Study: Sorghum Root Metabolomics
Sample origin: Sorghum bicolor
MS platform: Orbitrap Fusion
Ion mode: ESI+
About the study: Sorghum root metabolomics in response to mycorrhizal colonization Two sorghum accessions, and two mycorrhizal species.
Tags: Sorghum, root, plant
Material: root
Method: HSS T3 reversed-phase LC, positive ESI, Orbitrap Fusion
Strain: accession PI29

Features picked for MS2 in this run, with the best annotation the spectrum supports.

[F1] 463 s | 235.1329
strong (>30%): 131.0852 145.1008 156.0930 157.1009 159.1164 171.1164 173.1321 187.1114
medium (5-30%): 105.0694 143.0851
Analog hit: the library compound | C=C1C(=O)OC2C1CCC(C)C(CCC(=O)O)C2(C)O | [M+H-H2O]+ | delta -30.0106 | -CH2O. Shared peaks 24, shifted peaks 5. Ion formula C14H19O3+. The scaffold is a hypothesis.
Assigned peaks: 105.0694 C8H9+ | 131.0852 C10H11+ | 143.0851 C11H11+ loss of C3H8O3 | 145.1008 C11H13+ loss of C3H6O3 | 156.0930 C12H12+• | 157.1009 C12H13+ loss of C2H6O3 | 159.1164 C12H15+ loss of C2H4O3 | 171.1164 C13H15+ loss of CH2O2 + H2O | 173.1321 C13H17+ loss of CH2O3 | 187.1114 C13H15O+ loss of CH4O2

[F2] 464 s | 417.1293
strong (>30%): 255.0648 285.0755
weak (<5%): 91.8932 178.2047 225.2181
Not annotated.

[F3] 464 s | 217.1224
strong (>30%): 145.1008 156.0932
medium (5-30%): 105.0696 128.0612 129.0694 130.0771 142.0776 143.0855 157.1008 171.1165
The ion is C14H17O2+. Estimated probability 1.00.
Assigned peaks: 105.0696 C8H9+ | 129.0694 C10H9+ loss of C4H8O2 | 130.0771 C10H10+• | 142.0776 C11H10+• | 143.0855 C11H11+ loss of C3H6O2 | 145.1008 C11H13+ loss of C3H4O2 | 156.0932 C12H12+• | 157.1008 C12H13+ loss of C2H4O2 | 171.1165 C13H15+ loss of CH2O2

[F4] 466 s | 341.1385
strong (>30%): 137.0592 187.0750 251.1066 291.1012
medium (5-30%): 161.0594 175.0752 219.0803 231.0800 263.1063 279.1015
The ion is C20H21O5+. Estimated probability 1.00.
Assigned peaks: 137.0592 C8H9O2+ | 161.0594 C10H9O2+ | 175.0752 C11H11O2+ | 187.0750 C12H11O2+ | 219.0803 C16H11O+ | 231.0800 C17H11O+ | 251.1066 C17H15O2+ loss of C3H6O3 | 263.1063 C18H15O2+ loss of C2H6O3 | 279.1015 C18H15O3+ loss of C2H6O2 | 291.1012 C19H15O3+ loss of CH6O2

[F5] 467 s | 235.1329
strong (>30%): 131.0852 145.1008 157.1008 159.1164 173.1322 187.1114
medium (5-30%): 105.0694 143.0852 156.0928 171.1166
C14H19O3+; most likely C14H18O3 as [M+H]+. No structure assigned. Estimated probability 0.76.
Candidates for C14H18O3 [M+H]+, with the chance of each: Pterosin G, Cc1cc2c(c(C)c1CCO)C(=O)C(CO)C2 (11%) | CC1=CC2CC(C)(C)C(O)C2C2=C1COC2=O (4%) | something else (85%)
Assigned peaks: 105.0694 C8H9+ | 131.0852 C10H11+ | 143.0852 C11H11+ loss of C3H8O3 | 145.1008 C11H13+ loss of C3H6O3 | 156.0928 C12H12+• | 157.1008 C12H13+ loss of C2H6O3 | 159.1164 C12H15+ loss of C2H4O3 | 171.1166 C13H15+ loss of CH2O2 + H2O | 173.1322 C13H17+ loss of CH2O3 | 187.1114 C13H15O+ loss of CH4O2

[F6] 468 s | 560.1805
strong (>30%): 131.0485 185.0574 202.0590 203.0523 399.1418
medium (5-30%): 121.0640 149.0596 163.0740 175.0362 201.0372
No annotation.

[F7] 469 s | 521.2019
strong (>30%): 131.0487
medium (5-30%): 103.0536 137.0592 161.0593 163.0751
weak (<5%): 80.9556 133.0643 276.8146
The ion is C26H33O11+. Estimated probability 1.00.
Assigned peaks: 103.0536 C8H7+ | 131.0487 C9H7O+ | 137.0592 C8H9O2+ | 161.0593 C10H9O2+ | 163.0751 C10H11O2+

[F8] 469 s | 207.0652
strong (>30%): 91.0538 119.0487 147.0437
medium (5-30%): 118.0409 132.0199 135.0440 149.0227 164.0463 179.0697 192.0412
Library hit: Sinapic acid; C11H12O5; [M+H-H2O]+; COc1cc(C=CC(=O)O)cc(OC)c1O.
Assigned peaks: 91.0538 C7H7+ benzyl/tropylium | 118.0409 C8H6O+• | 119.0487 C8H7O+ loss of C3H4O3 | 135.0440 C8H7O2+ loss of C3H4O2 | 147.0437 C9H7O2+ coumaroyl acylium | 149.0227 C8H5O3+ loss of C3H6O | 164.0463 C9H8O3+• | 179.0697 C10H11O3+ loss of CO | 192.0412 C10H8O4+•

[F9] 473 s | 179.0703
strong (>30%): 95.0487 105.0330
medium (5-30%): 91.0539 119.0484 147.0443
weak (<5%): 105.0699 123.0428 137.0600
The ion is C10H11O3+. Estimated probability 1.00.
Assigned peaks: 91.0539 C7H7+ loss of C3H4O3 | 95.0487 C6H7O+ loss of C4H4O2 | 105.0330 C7H5O+ loss of C3H6O2 | 105.0699 C8H9+ loss of C2H2O3 | 119.0484 C8H7O+ loss of C2H4O2 | 147.0443 C9H7O2+ loss of CH4O

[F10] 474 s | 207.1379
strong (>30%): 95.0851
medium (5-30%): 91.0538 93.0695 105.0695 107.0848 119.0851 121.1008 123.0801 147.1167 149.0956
The ion is C13H19O2+. Estimated probability 1.00.
Assigned peaks: 91.0538 C7H7+ | 93.0695 C7H9+ | 95.0851 C7H11+ | 105.0695 C8H9+ | 107.0848 C8H11+ | 119.0851 C9H11+ loss of C4H8O2 | 121.1008 C9H13+ loss of C4H6O2 | 123.0801 C8H11O+ loss of C5H8O | 147.1167 C11H15+ loss of C2H4O2 | 149.0956 C10H13O+ loss of C3H6O

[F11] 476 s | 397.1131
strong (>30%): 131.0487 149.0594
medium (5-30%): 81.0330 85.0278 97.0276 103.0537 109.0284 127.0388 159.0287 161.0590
C18H21O10+; most likely C18H20O10 as [M+H]+. No structure assigned. Estimated probability 0.75.
Candidates for C18H20O10 [M+H]+, with the chance of each: O=C(O)CC(=O)OCC1OC(OC(=O)C=Cc2ccccc2)C(O)C(O)C1O (in silico) (17%) | something else (83%)
Assigned peaks: 81.0330 C5H5O+ | 85.0278 C4H5O2+ | 97.0276 C5H5O2+ | 103.0537 C8H7+ | 109.0284 C6H5O2+ | 127.0388 C6H7O3+ | 131.0487 C9H7O+ | 149.0594 C9H9O2+ | 159.0287 C6H7O5+ | 161.0590 C10H9O2+

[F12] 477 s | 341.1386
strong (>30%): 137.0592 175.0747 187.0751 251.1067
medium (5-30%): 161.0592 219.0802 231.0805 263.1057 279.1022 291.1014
The ion is C20H21O5+. Estimated probability 1.00.
Assigned peaks: 137.0592 C8H9O2+ | 161.0592 C10H9O2+ | 175.0747 C11H11O2+ | 187.0751 C12H11O2+ | 219.0802 C16H11O+ | 231.0805 C17H11O+ | 251.1067 C17H15O2+ loss of C3H6O3 | 263.1057 C18H15O2+ loss of C2H6O3 | 291.1014 C19H15O3+ loss of CH6O2

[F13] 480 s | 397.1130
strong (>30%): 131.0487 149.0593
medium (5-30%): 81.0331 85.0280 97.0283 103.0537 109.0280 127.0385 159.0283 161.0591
C18H21O10+; most likely C18H20O10 as [M+H]+. No structure assigned. Estimated probability 0.75.
Candidates for C18H20O10 [M+H]+, with the chance of each: O=C(O)CC(=O)OCC1OC(OC(=O)C=Cc2ccccc2)C(O)C(O)C1O (in silico) (17%) | something else (83%)
Assigned peaks: 81.0331 C5H5O+ | 85.0280 C4H5O2+ | 97.0283 C5H5O2+ | 103.0537 C8H7+ | 109.0280 C6H5O2+ | 127.0385 C6H7O3+ | 131.0487 C9H7O+ | 149.0593 C9H9O2+ | 159.0283 C6H7O5+ | 161.0591 C10H9O2+

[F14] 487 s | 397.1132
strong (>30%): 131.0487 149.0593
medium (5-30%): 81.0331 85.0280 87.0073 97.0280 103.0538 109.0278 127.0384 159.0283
C18H21O10+; most likely C18H20O10 as [M+H]+. No structure assigned. Estimated probability 0.75.
Candidates for C18H20O10 [M+H]+, with the chance of each: O=C(O)CC(=O)OCC1OC(OC(=O)C=Cc2ccccc2)C(O)C(O)C1O (in silico) (17%) | something else (83%)
Assigned peaks: 81.0331 C5H5O+ | 85.0280 C4H5O2+ | 87.0073 C3H3O3+ | 97.0280 C5H5O2+ | 103.0538 C8H7+ | 109.0278 C6H5O2+ | 127.0384 C6H7O3+ | 131.0487 C9H7O+ | 149.0593 C9H9O2+ | 159.0283 C6H7O5+

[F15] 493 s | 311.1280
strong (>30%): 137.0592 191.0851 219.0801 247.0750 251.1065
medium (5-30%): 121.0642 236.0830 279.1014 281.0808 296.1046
The ion is C19H19O4+. Estimated probability 1.00.
Assigned peaks: 121.0642 C8H9O+ | 137.0592 C8H9O2+ | 191.0851 C15H11+ | 219.0801 C16H11O+ loss of C3H8O3 | 236.0830 C16H12O2+• | 247.0750 C17H11O2+ loss of C2H8O2 | 251.1065 C17H15O2+ loss of C2H4O2 | 279.1014 C18H15O3+ loss of CH4O | 281.0808 C17H13O4+ loss of C2H6

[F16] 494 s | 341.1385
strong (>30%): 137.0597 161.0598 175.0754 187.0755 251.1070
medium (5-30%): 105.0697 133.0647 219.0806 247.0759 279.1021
The ion is C20H21O5+. Estimated probability 1.00.
Candidates for C20H22O6 [M+H-H2O]+, with the chance of each: Dehydrodiconiferyl alcohol, COc1cc(C2Oc3c(OC)cc(C=CCO)cc3C2CO)ccc1O (10%) | COc1cc(C2Oc3cc(C=CCO)cc(OC)c3C2CO)ccc1O (3%) | something else (87%)
Assigned peaks: 105.0697 C8H9+ | 133.0647 C9H9O+ | 137.0597 C8H9O2+ | 161.0598 C10H9O2+ | 175.0754 C11H11O2+ | 187.0755 C12H11O2+ | 219.0806 C16H11O+

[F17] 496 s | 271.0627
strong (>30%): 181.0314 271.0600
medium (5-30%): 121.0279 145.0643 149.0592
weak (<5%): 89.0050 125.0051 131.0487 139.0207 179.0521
Unknown.

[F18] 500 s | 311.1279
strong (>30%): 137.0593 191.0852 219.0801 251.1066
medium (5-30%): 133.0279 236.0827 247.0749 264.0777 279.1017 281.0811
The ion is C19H19O4+. Estimated probability 1.00.
Assigned peaks: 133.0279 C8H5O2+ | 137.0593 C8H9O2+ | 191.0852 C15H11+ | 219.0801 C16H11O+ loss of C3H8O3 | 236.0827 C16H12O2+• | 247.0749 C17H11O2+ loss of C2H8O2 | 251.1066 C17H15O2+ loss of C2H4O2 | 264.0777 C17H12O3+•

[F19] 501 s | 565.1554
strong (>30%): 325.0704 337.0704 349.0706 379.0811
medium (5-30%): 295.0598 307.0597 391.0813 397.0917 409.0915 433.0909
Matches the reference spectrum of Isoschaftoside. Formula C26H28O14, ion [M+H]+, structure O=c1cc(-c2ccc(O)cc2)oc2c(C3OC(CO)C(O)C(O)C3O)c(O)c(C3OCC(O)C(O)C3O)c(O)c12.
Assigned peaks: 295.0598 C17H11O5+ | 307.0597 C18H11O5+ | 325.0704 C18H13O6+ | 337.0704 C19H13O6+ | 433.0909 C24H17O8+

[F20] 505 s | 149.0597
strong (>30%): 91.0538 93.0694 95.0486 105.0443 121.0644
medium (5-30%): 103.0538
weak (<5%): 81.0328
The ion is C9H9O2+. Estimated probability 1.00.
Assigned peaks: 91.0538 C7H7+ loss of C2H2O2 | 93.0694 C7H9+ loss of C2O2 | 95.0486 C6H7O+ loss of C3H2O | 103.0538 C8H7+ loss of CH2O2 | 121.0644 C8H9O+ loss of CO

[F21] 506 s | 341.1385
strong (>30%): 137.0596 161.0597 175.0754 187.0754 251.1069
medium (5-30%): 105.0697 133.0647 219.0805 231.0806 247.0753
The ion is C20H21O5+. Estimated probability 1.00.
Candidates for C20H22O6 [M+H-H2O]+, with the chance of each: Dehydrodiconiferyl alcohol, COc1cc(C2Oc3c(OC)cc(C=CCO)cc3C2CO)ccc1O (9%) | COc1cc(C2Oc3cc(C=CCO)cc(OC)c3C2CO)ccc1O (3%) | something else (88%)
Assigned peaks: 105.0697 C8H9+ | 133.0647 C9H9O+ | 137.0596 C8H9O2+ | 161.0597 C10H9O2+ | 175.0754 C11H11O2+ | 187.0754 C12H11O2+ | 219.0805 C16H11O+ | 231.0806 C17H11O+ | 247.0753 C17H11O2+ loss of C3H10O3

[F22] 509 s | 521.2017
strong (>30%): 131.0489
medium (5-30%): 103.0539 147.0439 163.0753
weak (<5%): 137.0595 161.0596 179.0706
The ion is C26H33O11+. Estimated probability 1.00.
Assigned peaks: 103.0539 C8H7+ | 131.0489 C9H7O+ | 137.0595 C8H9O2+ | 147.0439 C9H7O2+ | 161.0596 C10H9O2+ | 163.0753 C10H11O2+

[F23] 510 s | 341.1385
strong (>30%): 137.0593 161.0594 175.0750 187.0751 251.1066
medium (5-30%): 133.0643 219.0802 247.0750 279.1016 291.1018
The ion is C20H21O5+. Estimated probability 1.00.
Candidates for C20H22O6 [M+H-H2O]+, with the chance of each: Dehydrodiconiferyl alcohol, COc1cc(C2Oc3c(OC)cc(C=CCO)cc3C2CO)ccc1O (9%) | COc1cc(C2Oc3cc(C=CCO)cc(OC)c3C2CO)ccc1O (3%) | something else (88%)
Assigned peaks: 133.0643 C9H9O+ | 137.0593 C8H9O2+ | 161.0594 C10H9O2+ | 175.0750 C11H11O2+ | 187.0751 C12H11O2+ | 219.0802 C16H11O+ | 247.0750 C17H11O2+ loss of C3H10O3 | 251.1066 C17H15O2+ loss of C3H6O3 | 279.1016 C18H15O3+ loss of C2H6O2

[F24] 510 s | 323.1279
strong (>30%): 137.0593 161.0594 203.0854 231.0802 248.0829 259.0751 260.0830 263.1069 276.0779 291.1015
The ion is C20H19O4+. Estimated probability 1.00.
Assigned peaks: 137.0593 C8H9O2+ | 161.0594 C10H9O2+ | 203.0854 C16H11+ | 231.0802 C17H11O+ loss of C3H8O3 | 248.0829 C17H12O2+• | 259.0751 C18H11O2+ loss of C2H8O2 | 260.0830 C18H12O2+• | 276.0779 C18H12O3+• | 291.1015 C19H15O3+ loss of CH4O

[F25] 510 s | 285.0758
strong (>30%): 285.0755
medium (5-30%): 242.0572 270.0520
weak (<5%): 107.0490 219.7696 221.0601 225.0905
The ion is C16H13O5+. Estimated probability 1.00.
Assigned peaks: 107.0490 C7H7O+ | 242.0572 C14H10O4+• | 270.0520 C15H10O5+• | 285.0755 C16H13O5+ (precursor)

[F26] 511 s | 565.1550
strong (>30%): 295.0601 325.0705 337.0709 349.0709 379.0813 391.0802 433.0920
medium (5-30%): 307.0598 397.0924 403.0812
Putatively Isoschaftoside (C26H28O14, [M+H]+): O=c1cc(-c2ccc(O)cc2)oc2c(C3OC(CO)C(O)C(O)C3O)c(O)c(C3OCC(O)C(O)C3O)c(O)c12 Regioisomers cannot be ruled out by MS2.
Assigned peaks: 295.0601 C17H11O5+ | 307.0598 C18H11O5+ | 325.0705 C18H13O6+

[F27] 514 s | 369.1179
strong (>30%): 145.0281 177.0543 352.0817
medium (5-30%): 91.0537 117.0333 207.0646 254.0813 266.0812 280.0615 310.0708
Unassigned.

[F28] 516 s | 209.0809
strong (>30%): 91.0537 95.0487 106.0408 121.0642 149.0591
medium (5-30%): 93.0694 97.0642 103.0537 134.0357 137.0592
The ion is C11H13O4+. Estimated probability 1.00.
Assigned peaks: 91.0537 C7H7+ | 93.0694 C7H9+ | 95.0487 C6H7O+ | 97.0642 C6H9O+ | 103.0537 C8H7+ | 106.0408 C7H6O+• | 121.0642 C8H9O+ loss of C3H4O3 | 134.0357 C8H6O2+• | 137.0592 C8H9O2+ loss of C3H4O2 | 149.0591 C9H9O2+ loss of C2H4O2

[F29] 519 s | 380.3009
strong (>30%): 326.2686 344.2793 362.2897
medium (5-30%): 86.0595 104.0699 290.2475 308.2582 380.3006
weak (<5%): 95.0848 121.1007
C19H42NO6+; most likely C19H41NO6 as [M+H]+. No structure assigned. Estimated probability 0.86.
Assigned peaks: 86.0595 C4H8NO+ | 95.0848 C7H11+ | 104.0699 C4H10NO2+ | 121.1007 C9H13+ | 290.2475 C19H32NO+ loss of H10O5 | 308.2582 C19H34NO2+ loss of H8O4 | 326.2686 C19H36NO3+ loss of 3 H2O | 344.2793 C19H38NO4+ loss of 2 H2O | 362.2897 C19H40NO5+ loss of H2O | 380.3006 C19H42NO6+ (precursor)

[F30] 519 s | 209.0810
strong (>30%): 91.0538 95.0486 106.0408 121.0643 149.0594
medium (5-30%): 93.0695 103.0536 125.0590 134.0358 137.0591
The ion is C11H13O4+. Estimated probability 1.00.
Assigned peaks: 91.0538 C7H7+ | 93.0695 C7H9+ | 95.0486 C6H7O+ | 103.0536 C8H7+ | 106.0408 C7H6O+• | 121.0643 C8H9O+ loss of C3H4O3 | 125.0590 C7H9O2+ loss of C4H4O2 | 134.0358 C8H6O2+• | 137.0591 C8H9O2+ loss of C3H4O2 | 149.0594 C9H9O2+ loss of C2H4O2
